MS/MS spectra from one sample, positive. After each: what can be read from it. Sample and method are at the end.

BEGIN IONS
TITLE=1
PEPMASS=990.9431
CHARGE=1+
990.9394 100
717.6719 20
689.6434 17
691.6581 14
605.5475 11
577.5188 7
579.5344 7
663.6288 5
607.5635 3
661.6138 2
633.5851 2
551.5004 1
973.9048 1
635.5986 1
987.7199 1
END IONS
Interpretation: [M+NH4]+ of TG 60:1, C63H120O6 (rule-based lipid annotation). tR 11.9 min.
Annotated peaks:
- 577.5188 C37H69O4+
- 579.5344 C37H71O4+
- 633.5851 C41H77O4+
- 661.6138 C43H81O4+
- 663.6288 C43H83O4+
- 689.6434 C45H85O4+
- 691.6581 C45H87O4+
- 990.9394 C63H124NO6+ (precursor)

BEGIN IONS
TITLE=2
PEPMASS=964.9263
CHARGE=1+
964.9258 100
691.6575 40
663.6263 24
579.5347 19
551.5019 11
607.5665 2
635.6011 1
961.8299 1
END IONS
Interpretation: Level 3: TG 58:0 | C61H118O6 | [M+NH4]+. tR 11.9 min.
Annotated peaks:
- 551.5019 C35H67O4+
- 579.5347 C37H71O4+
- 607.5665 C39H75O4+
- 663.6263 C43H83O4+
- 691.6575 C45H87O4+
- 964.9258 C61H122NO6+ (precursor)

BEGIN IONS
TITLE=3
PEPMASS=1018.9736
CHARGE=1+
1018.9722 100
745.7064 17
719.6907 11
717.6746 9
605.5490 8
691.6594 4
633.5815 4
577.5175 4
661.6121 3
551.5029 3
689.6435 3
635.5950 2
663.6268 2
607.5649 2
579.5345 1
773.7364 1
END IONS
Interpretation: [M+NH4]+ of TG 62:1, C65H124O6 (rule-based lipid annotation). tR 12.3 min.
Annotated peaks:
- 577.5175 C37H69O4+
- 579.5345 C37H71O4+
- 605.5490 C39H73O4+
- 607.5649 C39H75O4+
- 633.5815 C41H77O4+
- 635.5950 C41H79O4+
- 661.6121 C43H81O4+
- 663.6268 C43H83O4+
- 689.6435 C45H85O4+
- 691.6594 C45H87O4+
- 717.6746 C47H89O4+
- 719.6907 C47H91O4+
- 745.7064 C49H93O4+
- 773.7364 C51H97O4+
- 1018.9722 C65H128NO6+ (precursor)

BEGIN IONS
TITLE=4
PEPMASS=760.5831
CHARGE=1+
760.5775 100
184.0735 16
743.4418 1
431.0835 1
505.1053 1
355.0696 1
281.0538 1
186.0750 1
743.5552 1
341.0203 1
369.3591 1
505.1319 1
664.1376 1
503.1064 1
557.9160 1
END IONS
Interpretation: PC 34:1, C42H82NO8P, [M+H]+; phosphatidylcholine by its class-specific fragments. tR 13.2 min.
Annotated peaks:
- 184.0735 C5H15NO4P+

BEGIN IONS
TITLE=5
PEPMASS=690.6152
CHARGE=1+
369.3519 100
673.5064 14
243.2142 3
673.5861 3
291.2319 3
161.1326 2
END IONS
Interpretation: Fragments are those of a cholesteryl ester. Mass fits CE 20:4, C47H76O2, as [M+NH4]+. tR 14.1 min.
Annotated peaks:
- 369.3519 C27H45+

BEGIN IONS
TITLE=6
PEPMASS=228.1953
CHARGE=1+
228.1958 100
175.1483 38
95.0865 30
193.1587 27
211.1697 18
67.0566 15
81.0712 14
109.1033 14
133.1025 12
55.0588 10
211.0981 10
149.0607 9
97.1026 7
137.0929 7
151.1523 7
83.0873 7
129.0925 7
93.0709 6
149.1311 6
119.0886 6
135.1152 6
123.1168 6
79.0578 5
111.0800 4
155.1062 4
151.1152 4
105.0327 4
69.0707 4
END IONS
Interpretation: Ion formula C13H26NO2+; adduct and structure open. Class: Fatty Acyls. tR 18.3 min.
Annotated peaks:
- 69.0707 C5H9+
- 93.0709 C7H9+
- 95.0865 C7H11+
- 111.0800 C7H11O+
- 123.1168 C9H15+
- 133.1025 C10H13+
- 155.1062 C9H15O2+
- 175.1483 C13H19+
- 193.1587 C13H21O+
- 211.1697 C13H23O2+
- 228.1958 C13H26NO2+ (precursor)

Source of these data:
Method: reversed phase LC-QTOF
Run type: pooled QC
Title: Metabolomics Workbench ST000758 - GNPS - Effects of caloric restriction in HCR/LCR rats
